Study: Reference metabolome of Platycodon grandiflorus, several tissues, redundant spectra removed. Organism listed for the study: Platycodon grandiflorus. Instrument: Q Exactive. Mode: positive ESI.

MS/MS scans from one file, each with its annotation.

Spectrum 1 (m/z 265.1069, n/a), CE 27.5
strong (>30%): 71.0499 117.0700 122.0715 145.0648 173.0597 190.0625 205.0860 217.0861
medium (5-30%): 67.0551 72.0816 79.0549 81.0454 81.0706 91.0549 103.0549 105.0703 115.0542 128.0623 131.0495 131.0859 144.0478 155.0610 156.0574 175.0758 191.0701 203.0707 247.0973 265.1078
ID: Composition C14H17O5+; not identified further. Estimated probability 0.98.
Peak formulas, by exact mass: m/z 265.1078 C14H17O5+ (precursor); m/z 247.0973 C14H15O4+ (H2O lost); m/z 217.0861 C13H13O3+ (CH4O2 lost); m/z 205.0860 C12H13O3+ (C2H4O2 lost); m/z 203.0707 C12H11O3+ (C2H6O2 lost); m/z 191.0701 C11H11O3+ (C3H6O2 lost); m/z 190.0625 C11H10O3+•; m/z 175.0758 C11H11O2+ (C3H6O3 lost); m/z 173.0597 C11H9O2+ (C3H8O3 lost); m/z 156.0574 C11H8O+•; m/z 145.0648 C10H9O+ (C4H8O4 lost); m/z 131.0859 C10H11+ (C4H6O5 lost); m/z 131.0495 C9H7O+ (C5H10O4 lost); m/z 128.0623 C10H8+•; m/z 117.0700 C9H9+ (C5H8O5 lost); m/z 115.0542 C9H7+ (C5H10O5 lost); m/z 105.0703 C8H9+ (C6H8O5 lost); m/z 103.0549 C8H7+ (C6H10O5 lost); m/z 91.0549 C7H7+ (C7H10O5 lost); m/z 81.0706 C6H9+ (C8H8O5 lost); m/z 79.0549 C6H7+ (C8H10O5 lost); m/z 71.0499 C4H7O+ (C10H10O4 lost); m/z 67.0551 C5H7+ (C9H10O5 lost)

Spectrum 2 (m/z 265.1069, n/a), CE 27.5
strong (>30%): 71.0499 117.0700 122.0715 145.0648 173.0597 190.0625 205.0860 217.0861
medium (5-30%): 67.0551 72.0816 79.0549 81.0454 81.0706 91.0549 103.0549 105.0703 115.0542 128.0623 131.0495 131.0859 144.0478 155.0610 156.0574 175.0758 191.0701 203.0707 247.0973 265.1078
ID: Composition C14H17O5+; not identified further. Estimated probability 0.98.
Peak formulas, by exact mass: m/z 265.1078 C14H17O5+ (precursor); m/z 247.0973 C14H15O4+ (H2O lost); m/z 217.0861 C13H13O3+ (CH4O2 lost); m/z 205.0860 C12H13O3+ (C2H4O2 lost); m/z 203.0707 C12H11O3+ (C2H6O2 lost); m/z 191.0701 C11H11O3+ (C3H6O2 lost); m/z 190.0625 C11H10O3+•; m/z 175.0758 C11H11O2+ (C3H6O3 lost); m/z 173.0597 C11H9O2+ (C3H8O3 lost); m/z 156.0574 C11H8O+•; m/z 145.0648 C10H9O+ (C4H8O4 lost); m/z 131.0859 C10H11+ (C4H6O5 lost); m/z 131.0495 C9H7O+ (C5H10O4 lost); m/z 128.0623 C10H8+•; m/z 117.0700 C9H9+ (C5H8O5 lost); m/z 115.0542 C9H7+ (C5H10O5 lost); m/z 105.0703 C8H9+ (C6H8O5 lost); m/z 103.0549 C8H7+ (C6H10O5 lost); m/z 91.0549 C7H7+ (C7H10O5 lost); m/z 81.0706 C6H9+ (C8H8O5 lost); m/z 79.0549 C6H7+ (C8H10O5 lost); m/z 71.0499 C4H7O+ (C10H10O4 lost); m/z 67.0551 C5H7+ (C9H10O5 lost)

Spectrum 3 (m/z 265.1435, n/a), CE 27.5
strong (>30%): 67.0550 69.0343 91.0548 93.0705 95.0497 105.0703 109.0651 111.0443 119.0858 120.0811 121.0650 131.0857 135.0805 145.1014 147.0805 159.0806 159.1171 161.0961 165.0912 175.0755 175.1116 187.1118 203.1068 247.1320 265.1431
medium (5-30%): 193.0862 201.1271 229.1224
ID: Formula C15H20O4 ([M+H]+), rings plus double bonds: 6. No structure assigned.
Peak formulas, by exact mass: m/z 265.1431 C15H21O4+ (precursor); m/z 229.1224 C15H17O2+ (2 H2O lost); m/z 203.1068 C13H15O2+ (C2H6O2 lost); m/z 201.1271 C14H17O+ (CH2O2 + H2O lost); m/z 193.0862 C11H13O3+ (C4H8O lost); m/z 187.1118 C13H15O+ (C2H6O3 lost); m/z 175.1116 C12H15O+ (C3H6O3 lost); m/z 175.0755 C11H11O2+ (C4H10O2 lost); m/z 165.0912 C10H13O2+ (C5H8O2 lost); m/z 161.0961 C11H13O+ (C4H8O3 lost); m/z 159.1171 C12H15+ (C3H6O4 lost); m/z 159.0806 C11H11O+ (C4H10O3 lost); m/z 147.0805 C10H11O+ (C5H10O3 lost); m/z 145.1014 C11H13+ (C4H8O4 lost); m/z 135.0805 C9H11O+ (C6H10O3 lost); m/z 131.0857 C10H11+ (C5H10O4 lost); m/z 121.0650 C8H9O+ (C7H12O3 lost); m/z 119.0858 C9H11+ (C6H10O4 lost); m/z 111.0443 C6H7O2+ (C9H14O2 lost); m/z 109.0651 C7H9O+ (C8H12O3 lost); m/z 105.0703 C8H9+ (C7H12O4 lost); m/z 95.0497 C6H7O+ (C9H14O3 lost); m/z 93.0705 C7H9+ (C8H12O4 lost); m/z 91.0548 C7H7+ (C8H14O4 lost); m/z 69.0343 C4H5O+ (C11H16O3 lost); m/z 67.0550 C5H7+ (C10H14O4 lost)

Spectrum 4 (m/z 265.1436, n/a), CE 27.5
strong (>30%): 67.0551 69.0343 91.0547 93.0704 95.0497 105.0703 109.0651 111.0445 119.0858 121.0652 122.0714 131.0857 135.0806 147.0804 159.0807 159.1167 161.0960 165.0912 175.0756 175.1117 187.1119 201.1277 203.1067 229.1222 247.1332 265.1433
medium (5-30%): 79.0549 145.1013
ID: Composition C15H21O4+; not identified further. Estimated probability 1.00.
Peak formulas, by exact mass: m/z 265.1433 C15H21O4+ (precursor); m/z 247.1332 C15H19O3+ (H2O lost); m/z 229.1222 C15H17O2+ (2 H2O lost); m/z 203.1067 C13H15O2+ (C2H6O2 lost); m/z 201.1277 C14H17O+ (CH2O2 + H2O lost); m/z 187.1119 C13H15O+ (C2H6O3 lost); m/z 175.1117 C12H15O+ (C3H6O3 lost); m/z 175.0756 C11H11O2+ (C4H10O2 lost); m/z 165.0912 C10H13O2+ (C5H8O2 lost); m/z 161.0960 C11H13O+ (C4H8O3 lost); m/z 159.1167 C12H15+ (C3H6O4 lost); m/z 159.0807 C11H11O+ (C4H10O3 lost); m/z 147.0804 C10H11O+ (C5H10O3 lost); m/z 145.1013 C11H13+ (C4H8O4 lost); m/z 135.0806 C9H11O+ (C6H10O3 lost); m/z 131.0857 C10H11+ (C5H10O4 lost); m/z 121.0652 C8H9O+ (C7H12O3 lost); m/z 119.0858 C9H11+ (C6H10O4 lost); m/z 111.0445 C6H7O2+ (C9H14O2 lost); m/z 109.0651 C7H9O+ (C8H12O3 lost); m/z 105.0703 C8H9+ (C7H12O4 lost); m/z 95.0497 C6H7O+ (C9H14O3 lost); m/z 93.0704 C7H9+ (C8H12O4 lost); m/z 91.0547 C7H7+ (C8H14O4 lost); m/z 79.0549 C6H7+ (C9H14O4 lost); m/z 69.0343 C4H5O+ (C11H16O3 lost); m/z 67.0551 C5H7+ (C10H14O4 lost)

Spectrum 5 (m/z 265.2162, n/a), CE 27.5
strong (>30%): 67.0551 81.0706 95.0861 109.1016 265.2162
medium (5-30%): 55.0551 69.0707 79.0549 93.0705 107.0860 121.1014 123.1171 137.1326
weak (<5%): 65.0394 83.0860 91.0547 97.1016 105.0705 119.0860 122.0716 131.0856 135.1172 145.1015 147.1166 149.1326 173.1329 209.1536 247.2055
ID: Composition C17H29O2+; not identified further. Class: Fatty Acyls. Estimated probability 1.00.
Peak formulas, by exact mass: m/z 265.2162 C17H29O2+ (precursor); m/z 137.1326 C10H17+ (C7H12O2 lost); m/z 135.1172 C10H15+ (C7H14O2 lost); m/z 123.1171 C9H15+ (C8H14O2 lost); m/z 121.1014 C9H13+ (C8H16O2 lost); m/z 109.1016 C8H13+ (C9H16O2 lost); m/z 107.0860 C8H11+ (C9H18O2 lost); m/z 95.0861 C7H11+ (C10H18O2 lost); m/z 93.0705 C7H9+ (C10H20O2 lost); m/z 81.0706 C6H9+ (C11H20O2 lost); m/z 79.0549 C6H7+ (C11H22O2 lost); m/z 69.0707 C5H9+ (C12H20O2 lost); m/z 67.0551 C5H7+ (C12H22O2 lost); m/z 55.0551 C4H7+

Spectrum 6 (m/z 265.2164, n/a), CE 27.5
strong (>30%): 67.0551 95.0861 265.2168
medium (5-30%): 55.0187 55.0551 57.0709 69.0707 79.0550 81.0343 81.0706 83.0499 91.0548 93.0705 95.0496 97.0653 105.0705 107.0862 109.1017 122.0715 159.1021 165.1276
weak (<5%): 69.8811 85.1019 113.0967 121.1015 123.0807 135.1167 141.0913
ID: Composition C17H29O2+; not identified further. Class: Fatty Acyls. Estimated probability 1.00.
Peak formulas, by exact mass: m/z 265.2168 C17H29O2+ (precursor); m/z 165.1276 C11H17O+ (C6H12O lost); m/z 141.0913 C8H13O2+ (C9H16 lost); m/z 135.1167 C10H15+ (C7H14O2 lost); m/z 123.0807 C8H11O+ (C9H18O lost); m/z 113.0967 C7H13O+ (C10H16O lost); m/z 109.1017 C8H13+ (C9H16O2 lost); m/z 107.0862 C8H11+ (C9H18O2 lost); m/z 105.0705 C8H9+ (C9H20O2 lost); m/z 97.0653 C6H9O+ (C11H20O lost); m/z 95.0861 C7H11+ (C10H18O2 lost); m/z 95.0496 C6H7O+ (C11H22O lost); m/z 93.0705 C7H9+ (C10H20O2 lost); m/z 91.0548 C7H7+ (C10H22O2 lost); m/z 85.1019 C6H13+ (C11H16O2 lost); m/z 83.0499 C5H7O+ (C12H22O lost); m/z 81.0706 C6H9+ (C11H20O2 lost); m/z 81.0343 C5H5O+ (C12H24O lost); m/z 79.0550 C6H7+ (C11H22O2 lost); m/z 69.0707 C5H9+ (C12H20O2 lost); m/z 67.0551 C5H7+ (C12H22O2 lost); m/z 57.0709 C4H9+; m/z 55.0551 C4H7+; m/z 55.0187 C3H3O+

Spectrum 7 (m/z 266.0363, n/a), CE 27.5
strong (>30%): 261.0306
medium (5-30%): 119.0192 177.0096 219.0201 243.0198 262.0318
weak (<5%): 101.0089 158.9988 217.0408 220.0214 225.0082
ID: No annotation.

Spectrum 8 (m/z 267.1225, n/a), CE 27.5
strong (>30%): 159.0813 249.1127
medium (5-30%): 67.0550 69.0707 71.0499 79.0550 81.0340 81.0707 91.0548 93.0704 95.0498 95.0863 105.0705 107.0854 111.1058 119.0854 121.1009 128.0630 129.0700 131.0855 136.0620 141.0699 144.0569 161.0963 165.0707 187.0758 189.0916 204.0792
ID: Likely formula C14H18O5 ([M+H]+, ion C14H19O5+). Estimated probability 0.84.
Peak formulas, by exact mass: m/z 249.1127 C14H17O4+ (H2O lost); m/z 189.0916 C12H13O2+ (C2H6O3 lost); m/z 187.0758 C12H11O2+ (C2H8O3 lost); m/z 165.0707 C13H9+ (CH10O5 lost); m/z 161.0963 C11H13O+ (C3H6O4 lost); m/z 159.0813 C11H11O+ (C3H8O4 lost); m/z 144.0569 C10H8O+•; m/z 141.0699 C11H9+ (C3H10O5 lost); m/z 131.0855 C10H11+ (C4H8O5 lost); m/z 129.0700 C10H9+ (C4H10O5 lost); m/z 128.0630 C10H8+•; m/z 121.1009 C9H13+ (C5H6O5 lost); m/z 119.0854 C9H11+ (C5H8O5 lost); m/z 107.0854 C8H11+ (C6H8O5 lost); m/z 105.0705 C8H9+ (C6H10O5 lost); m/z 95.0863 C7H11+ (C7H8O5 lost); m/z 95.0498 C6H7O+ (C8H12O4 lost); m/z 93.0704 C7H9+ (C7H10O5 lost); m/z 91.0548 C7H7+ (C7H12O5 lost); m/z 81.0707 C6H9+ (C8H10O5 lost); m/z 81.0340 C5H5O+ (C9H14O4 lost); m/z 79.0550 C6H7+ (C8H12O5 lost); m/z 71.0499 C4H7O+ (C10H12O4 lost); m/z 69.0707 C5H9+ (C9H10O5 lost); m/z 67.0550 C5H7+

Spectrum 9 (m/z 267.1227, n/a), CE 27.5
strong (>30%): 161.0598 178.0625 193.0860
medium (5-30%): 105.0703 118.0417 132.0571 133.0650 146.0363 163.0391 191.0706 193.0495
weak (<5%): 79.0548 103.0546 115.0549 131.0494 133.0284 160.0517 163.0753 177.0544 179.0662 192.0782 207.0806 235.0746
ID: Composition C14H19O5+; not identified further. Estimated probability 0.99.
Peak formulas, by exact mass: m/z 193.0860 C11H13O3+ (C3H6O2 lost); m/z 193.0495 C10H9O4+ (C4H10O lost); m/z 191.0706 C11H11O3+ (C3H8O2 lost); m/z 178.0625 C10H10O3+•; m/z 163.0391 C9H7O3+ (C5H12O2 lost); m/z 161.0598 C10H9O2+ (C4H10O3 lost); m/z 146.0363 C9H6O2+•; m/z 133.0650 C9H9O+ (C5H10O4 lost); m/z 105.0703 C8H9+ (C6H10O5 lost)

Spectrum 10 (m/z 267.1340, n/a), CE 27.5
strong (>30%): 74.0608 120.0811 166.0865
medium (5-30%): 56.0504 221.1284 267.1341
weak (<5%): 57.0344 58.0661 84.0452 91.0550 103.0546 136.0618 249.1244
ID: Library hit: H-Thr-Phe-OH; C13H18N2O4; [M+H]+; CC(O)C(N)C(=O)NC(Cc1ccccc1)C(=O)O. (Organic acids and derivatives / Carboxylic acids and derivatives).
Peak formulas, by exact mass: m/z 267.1341 C13H19N2O4+ (precursor); m/z 249.1244 C13H17N2O3+ (H2O lost); m/z 221.1284 C12H17N2O2+ (CH2O2 lost); m/z 166.0865 C9H12NO2+ (C4H7NO2 lost); m/z 120.0811 C8H10N+ phenylalanine immonium; m/z 91.0550 C7H7+ benzyl/tropylium; m/z 84.0452 C4H6NO+ (C9H13NO3 lost); m/z 74.0608 C3H8NO+ (C10H11NO3 lost); m/z 58.0661 C3H8N+; m/z 57.0344 C3H5O+; m/z 56.0504 C3H6N+

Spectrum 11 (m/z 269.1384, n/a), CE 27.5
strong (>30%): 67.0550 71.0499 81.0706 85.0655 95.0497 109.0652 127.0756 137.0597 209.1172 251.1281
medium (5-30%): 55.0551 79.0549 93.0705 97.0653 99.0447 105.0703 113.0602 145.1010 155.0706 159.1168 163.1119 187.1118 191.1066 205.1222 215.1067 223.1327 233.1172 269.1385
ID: Composition C14H21O5+; not identified further. Estimated probability 1.00.
Peak formulas, by exact mass: m/z 269.1385 C14H21O5+ (precursor); m/z 251.1281 C14H19O4+ (H2O lost); m/z 233.1172 C14H17O3+ (2 H2O lost); m/z 223.1327 C13H19O3+ (CH2O2 lost); m/z 215.1067 C14H15O2+ (3 H2O lost); m/z 209.1172 C12H17O3+ (C2H4O2 lost); m/z 205.1222 C13H17O2+ (CH2O2 + H2O lost); m/z 191.1066 C12H15O2+ (C2H6O3 lost); m/z 187.1118 C13H15O+ (CH6O4 lost); m/z 163.1119 C11H15O+ (C3H6O4 lost); m/z 159.1168 C12H15+ (C2H6O5 lost); m/z 155.0706 C8H11O3+ (C6H10O2 lost); m/z 145.1010 C11H13+ (C3H8O5 lost); m/z 137.0597 C8H9O2+ (C6H12O3 lost); m/z 127.0756 C7H11O2+ (C7H10O3 lost); m/z 113.0602 C6H9O2+ (C8H12O3 lost); m/z 109.0652 C7H9O+ (C7H12O4 lost); m/z 105.0703 C8H9+ (C6H12O5 lost); m/z 99.0447 C5H7O2+ (C9H14O3 lost); m/z 97.0653 C6H9O+ (C8H12O4 lost); m/z 95.0497 C6H7O+ (C8H14O4 lost); m/z 93.0705 C7H9+ (C7H12O5 lost); m/z 85.0655 C5H9O+ (C9H12O4 lost); m/z 81.0706 C6H9+ (C8H12O5 lost); m/z 79.0549 C6H7+ (C8H14O5 lost); m/z 71.0499 C4H7O+ (C10H14O4 lost); m/z 67.0550 C5H7+; m/z 55.0551 C4H7+

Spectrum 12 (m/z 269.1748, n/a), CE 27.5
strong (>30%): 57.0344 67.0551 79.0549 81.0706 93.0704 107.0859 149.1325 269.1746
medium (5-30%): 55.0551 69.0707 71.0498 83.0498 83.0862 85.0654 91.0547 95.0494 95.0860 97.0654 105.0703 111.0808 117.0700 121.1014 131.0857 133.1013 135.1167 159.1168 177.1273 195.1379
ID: Composition C15H25O4+; not identified further. Estimated probability 1.00.
Peak formulas, by exact mass: m/z 269.1746 C15H25O4+ (precursor); m/z 195.1379 C12H19O2+ (C3H6O2 lost); m/z 177.1273 C12H17O+ (C3H8O3 lost); m/z 159.1168 C12H15+ (C3H10O4 lost); m/z 149.1325 C11H17+ (C4H8O4 lost); m/z 135.1167 C10H15+ (C5H10O4 lost); m/z 133.1013 C10H13+ (C5H12O4 lost); m/z 131.0857 C10H11+ (C5H14O4 lost); m/z 121.1014 C9H13+ (C6H12O4 lost); m/z 117.0700 C9H9+ (C6H16O4 lost); m/z 111.0808 C7H11O+ (C8H14O3 lost); m/z 107.0859 C8H11+ (C7H14O4 lost); m/z 105.0703 C8H9+ (C7H16O4 lost); m/z 97.0654 C6H9O+ (C9H16O3 lost); m/z 95.0860 C7H11+ (C8H14O4 lost); m/z 95.0494 C6H7O+ (C9H18O3 lost); m/z 93.0704 C7H9+ (C8H16O4 lost); m/z 91.0547 C7H7+ (C8H18O4 lost); m/z 85.0654 C5H9O+ (C10H16O3 lost); m/z 83.0862 C6H11+ (C9H14O4 lost); m/z 83.0498 C5H7O+ (C10H18O3 lost); m/z 81.0706 C6H9+ (C9H16O4 lost); m/z 79.0549 C6H7+ (C9H18O4 lost); m/z 71.0498 C4H7O+ (C11H18O3 lost); m/z 69.0707 C5H9+; m/z 67.0551 C5H7+; m/z 57.0344 C3H5O+; m/z 55.0551 C4H7+

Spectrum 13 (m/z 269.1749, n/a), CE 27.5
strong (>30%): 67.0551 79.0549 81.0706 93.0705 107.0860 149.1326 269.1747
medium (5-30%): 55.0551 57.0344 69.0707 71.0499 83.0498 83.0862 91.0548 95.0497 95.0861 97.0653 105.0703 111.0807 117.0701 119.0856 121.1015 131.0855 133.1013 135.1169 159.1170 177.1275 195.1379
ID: Composition C15H25O4+; not identified further. Estimated probability 1.00.
Peak formulas, by exact mass: m/z 269.1747 C15H25O4+ (precursor); m/z 195.1379 C12H19O2+ (C3H6O2 lost); m/z 177.1275 C12H17O+ (C3H8O3 lost); m/z 159.1170 C12H15+ (C3H10O4 lost); m/z 149.1326 C11H17+ (C4H8O4 lost); m/z 135.1169 C10H15+ (C5H10O4 lost); m/z 133.1013 C10H13+ (C5H12O4 lost); m/z 131.0855 C10H11+ (C5H14O4 lost); m/z 121.1015 C9H13+ (C6H12O4 lost); m/z 119.0856 C9H11+ (C6H14O4 lost); m/z 117.0701 C9H9+ (C6H16O4 lost); m/z 111.0807 C7H11O+ (C8H14O3 lost); m/z 107.0860 C8H11+ (C7H14O4 lost); m/z 105.0703 C8H9+ (C7H16O4 lost); m/z 97.0653 C6H9O+ (C9H16O3 lost); m/z 95.0861 C7H11+ (C8H14O4 lost); m/z 95.0497 C6H7O+ (C9H18O3 lost); m/z 93.0705 C7H9+ (C8H16O4 lost); m/z 91.0548 C7H7+ (C8H18O4 lost); m/z 83.0862 C6H11+ (C9H14O4 lost); m/z 83.0498 C5H7O+ (C10H18O3 lost); m/z 81.0706 C6H9+ (C9H16O4 lost); m/z 79.0549 C6H7+ (C9H18O4 lost); m/z 71.0499 C4H7O+ (C11H18O3 lost); m/z 69.0707 C5H9+; m/z 67.0551 C5H7+; m/z 57.0344 C3H5O+; m/z 55.0551 C4H7+

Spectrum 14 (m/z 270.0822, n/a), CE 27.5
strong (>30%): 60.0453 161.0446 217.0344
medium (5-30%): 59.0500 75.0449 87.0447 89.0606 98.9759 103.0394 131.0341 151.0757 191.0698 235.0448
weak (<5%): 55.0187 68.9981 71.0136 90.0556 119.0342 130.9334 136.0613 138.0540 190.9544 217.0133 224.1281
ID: Composition C8H16NO9+; not identified further. Estimated probability 0.94.
Peak formulas, by exact mass: m/z 235.0448 C8H11O8+ (H2O + NH3 lost); m/z 217.0344 C8H9O7+ (2 H2O + NH3 lost); m/z 161.0446 C6H9O5+ (C2H7NO4 lost); m/z 131.0341 C5H7O4+ (C3H9NO5 lost); m/z 119.0342 C4H7O4+ (C4H9NO5 lost); m/z 103.0394 C4H7O3+ (C4H9NO6 lost); m/z 89.0606 C4H9O2+ (C4H7NO7 lost); m/z 87.0447 C4H7O2+ (C4H9NO7 lost); m/z 75.0449 C3H7O2+ (C5H9NO7 lost); m/z 59.0500 C3H7O+; m/z 55.0187 C3H3O+

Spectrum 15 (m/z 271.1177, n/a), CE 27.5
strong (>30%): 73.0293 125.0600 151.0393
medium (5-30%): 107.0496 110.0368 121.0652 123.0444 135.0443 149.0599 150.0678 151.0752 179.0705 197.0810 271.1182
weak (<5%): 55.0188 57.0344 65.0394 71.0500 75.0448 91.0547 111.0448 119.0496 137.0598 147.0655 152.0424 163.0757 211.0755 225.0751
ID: Likely formula C13H18O6 ([M+H]+, ion C13H19O6+). Estimated probability 0.95.
Possible structures for C13H18O6 [M+H]+ (probability): COc1cc(C(=O)CCOCC(O)CO)ccc1O (in silico) (0.18); other (0.82)
Peak formulas, by exact mass: m/z 271.1182 C13H19O6+ (precursor); m/z 197.0810 C10H13O4+ (C3H6O2 lost); m/z 179.0705 C10H11O3+ (C3H8O3 lost); m/z 151.0752 C9H11O2+ (C4H8O4 lost); m/z 151.0393 C8H7O3+ (C5H12O3 lost); m/z 150.0678 C9H10O2+•; m/z 149.0599 C9H9O2+ (C4H10O4 lost); m/z 137.0598 C8H9O2+ (C5H10O4 lost); m/z 135.0443 C8H7O2+ (C5H12O4 lost); m/z 125.0600 C7H9O2+ (C6H10O4 lost); m/z 123.0444 C7H7O2+ (C6H12O4 lost); m/z 121.0652 C8H9O+ (C5H10O5 lost); m/z 119.0496 C8H7O+ (C5H12O5 lost); m/z 111.0448 C6H7O2+ (C7H12O4 lost); m/z 107.0496 C7H7O+ (C6H12O5 lost); m/z 91.0547 C7H7+ (C6H12O6 lost); m/z 73.0293 C3H5O2+ (C10H14O4 lost); m/z 65.0394 C5H5+

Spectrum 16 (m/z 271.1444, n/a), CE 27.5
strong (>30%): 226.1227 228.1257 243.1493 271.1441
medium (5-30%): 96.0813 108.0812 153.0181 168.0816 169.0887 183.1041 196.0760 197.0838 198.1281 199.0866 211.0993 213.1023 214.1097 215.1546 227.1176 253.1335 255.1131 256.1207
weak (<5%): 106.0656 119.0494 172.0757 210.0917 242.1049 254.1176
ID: Likely formula C16H18N2O2 ([M+H]+, ion C16H19N2O2+). Estimated probability 0.95.
Peak formulas, by exact mass: m/z 271.1441 C16H19N2O2+ (precursor); m/z 256.1207 C15H16N2O2+•; m/z 255.1131 C15H15N2O2+ (CH4 lost); m/z 254.1176 C16H16NO2+ (NH3 lost); m/z 253.1335 C16H17N2O+ (H2O lost); m/z 243.1493 C15H19N2O+ (CO lost); m/z 228.1257 C14H16N2O+•; m/z 227.1176 C14H15N2O+ (C2H4O lost); m/z 226.1227 C15H16NO+ (CH3NO lost); m/z 215.1546 C14H19N2+ (C2O2 lost); m/z 214.1097 C13H14N2O+•; m/z 213.1023 C13H13N2O+ (C3H6O lost); m/z 211.0993 C14H13NO+•; m/z 210.0917 C14H12NO+ (C2H7NO lost); m/z 199.0866 C12H11N2O+ (C4H8O lost); m/z 198.1281 C14H16N+ (C2H3NO2 lost); m/z 197.0838 C13H11NO+•; m/z 196.0760 C13H10NO+ (C3H9NO lost); m/z 183.1041 C13H13N+•; m/z 172.0757 C11H10NO+ (C5H9NO lost); m/z 168.0816 C12H10N+ (C4H9NO2 lost); m/z 119.0494 C8H7O+ (C8H12N2O lost); m/z 108.0812 C7H10N+ (C9H9NO2 lost); m/z 106.0656 C7H8N+ (C9H11NO2 lost); m/z 96.0813 C6H10N+ (C10H9NO2 lost)

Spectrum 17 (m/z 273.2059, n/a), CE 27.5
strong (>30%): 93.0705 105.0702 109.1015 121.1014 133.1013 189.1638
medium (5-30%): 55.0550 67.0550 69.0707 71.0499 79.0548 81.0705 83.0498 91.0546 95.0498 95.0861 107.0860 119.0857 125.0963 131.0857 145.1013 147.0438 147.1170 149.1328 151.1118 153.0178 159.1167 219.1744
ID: Likely formula C15H28O4 ([M+H]+, ion C15H29O4+). Estimated probability 0.91.
Peak formulas, by exact mass: m/z 219.1744 C15H23O+ (3 H2O lost); m/z 189.1638 C14H21+ (CH8O4 lost); m/z 159.1167 C12H15+ (C3H14O4 lost); m/z 149.1328 C11H17+ (C4H12O4 lost); m/z 147.1170 C11H15+ (C4H14O4 lost); m/z 145.1013 C11H13+ (C4H16O4 lost); m/z 133.1013 C10H13+ (C5H16O4 lost); m/z 131.0857 C10H11+ (C5H18O4 lost); m/z 125.0963 C8H13O+ (C7H16O3 lost); m/z 121.1014 C9H13+ (C6H16O4 lost); m/z 119.0857 C9H11+ (C6H18O4 lost); m/z 109.1015 C8H13+ (C7H16O4 lost); m/z 107.0860 C8H11+ (C7H18O4 lost); m/z 105.0702 C8H9+ (C7H20O4 lost); m/z 95.0861 C7H11+ (C8H18O4 lost); m/z 95.0498 C6H7O+ (C9H22O3 lost); m/z 93.0705 C7H9+ (C8H20O4 lost); m/z 91.0546 C7H7+ (C8H22O4 lost); m/z 83.0498 C5H7O+ (C10H22O3 lost); m/z 81.0705 C6H9+ (C9H20O4 lost); m/z 79.0548 C6H7+ (C9H22O4 lost); m/z 71.0499 C4H7O+; m/z 69.0707 C5H9+; m/z 67.0550 C5H7+; m/z 55.0550 C4H7+

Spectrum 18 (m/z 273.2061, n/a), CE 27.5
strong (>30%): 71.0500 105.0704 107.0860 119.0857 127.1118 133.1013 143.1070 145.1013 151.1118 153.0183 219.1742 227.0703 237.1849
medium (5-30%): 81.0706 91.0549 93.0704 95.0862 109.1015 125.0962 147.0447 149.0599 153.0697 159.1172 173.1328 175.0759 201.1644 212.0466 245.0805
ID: Likely formula C15H28O4 ([M+H]+, ion C15H29O4+). Estimated probability 0.90.
Peak formulas, by exact mass: m/z 237.1849 C15H25O2+ (2 H2O lost); m/z 219.1742 C15H23O+ (3 H2O lost); m/z 201.1644 C15H21+ (H8O4 lost); m/z 173.1328 C13H17+ (C2H12O4 lost); m/z 159.1172 C12H15+ (C3H14O4 lost); m/z 145.1013 C11H13+ (C4H16O4 lost); m/z 143.1070 C8H15O2+ (C7H14O2 lost); m/z 133.1013 C10H13+ (C5H16O4 lost); m/z 127.1118 C8H15O+ (C7H14O3 lost); m/z 125.0962 C8H13O+ (C7H16O3 lost); m/z 119.0857 C9H11+ (C6H18O4 lost); m/z 109.1015 C8H13+ (C7H16O4 lost); m/z 107.0860 C8H11+ (C7H18O4 lost); m/z 105.0704 C8H9+ (C7H20O4 lost); m/z 95.0862 C7H11+ (C8H18O4 lost); m/z 93.0704 C7H9+ (C8H20O4 lost); m/z 91.0549 C7H7+ (C8H22O4 lost); m/z 81.0706 C6H9+ (C9H20O4 lost); m/z 71.0500 C4H7O+

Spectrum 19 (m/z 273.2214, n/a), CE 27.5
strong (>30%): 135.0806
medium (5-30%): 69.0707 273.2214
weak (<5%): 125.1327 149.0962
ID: Composition C19H29O+; not identified further. Estimated probability 0.99.
Peak formulas, by exact mass: m/z 273.2214 C19H29O+ (precursor); m/z 135.0806 C9H11O+ (C10H18 lost); m/z 69.0707 C5H9+

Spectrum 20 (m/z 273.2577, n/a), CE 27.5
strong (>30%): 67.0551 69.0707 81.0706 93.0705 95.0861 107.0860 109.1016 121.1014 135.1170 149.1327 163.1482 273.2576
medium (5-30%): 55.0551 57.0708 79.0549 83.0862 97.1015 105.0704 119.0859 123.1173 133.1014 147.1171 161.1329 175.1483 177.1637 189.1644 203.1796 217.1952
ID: Composition C20H33+; not identified further. Estimated probability 1.00.
Peak formulas, by exact mass: m/z 273.2576 C20H33+ (precursor); m/z 217.1952 C16H25+ (C4H8 lost); m/z 203.1796 C15H23+ (C5H10 lost); m/z 189.1644 C14H21+ (C6H12 lost); m/z 177.1637 C13H21+ (C7H12 lost); m/z 175.1483 C13H19+ (C7H14 lost); m/z 163.1482 C12H19+ (C8H14 lost); m/z 161.1329 C12H17+ (C8H16 lost); m/z 149.1327 C11H17+ (C9H16 lost); m/z 147.1171 C11H15+ (C9H18 lost); m/z 135.1170 C10H15+ (C10H18 lost); m/z 133.1014 C10H13+ (C10H20 lost); m/z 123.1173 C9H15+ (C11H18 lost); m/z 121.1014 C9H13+ (C11H20 lost); m/z 119.0859 C9H11+ (C11H22 lost); m/z 109.1016 C8H13+ (C12H20 lost); m/z 107.0860 C8H11+ (C12H22 lost); m/z 105.0704 C8H9+ (C12H24 lost); m/z 97.1015 C7H13+ (C13H20 lost); m/z 95.0861 C7H11+ (C13H22 lost); m/z 93.0705 C7H9+ (C13H24 lost); m/z 83.0862 C6H11+ (C14H22 lost); m/z 81.0706 C6H9+ (C14H24 lost); m/z 79.0549 C6H7+ (C14H26 lost); m/z 69.0707 C5H9+; m/z 67.0551 C5H7+; m/z 57.0708 C4H9+; m/z 55.0551 C4H7+
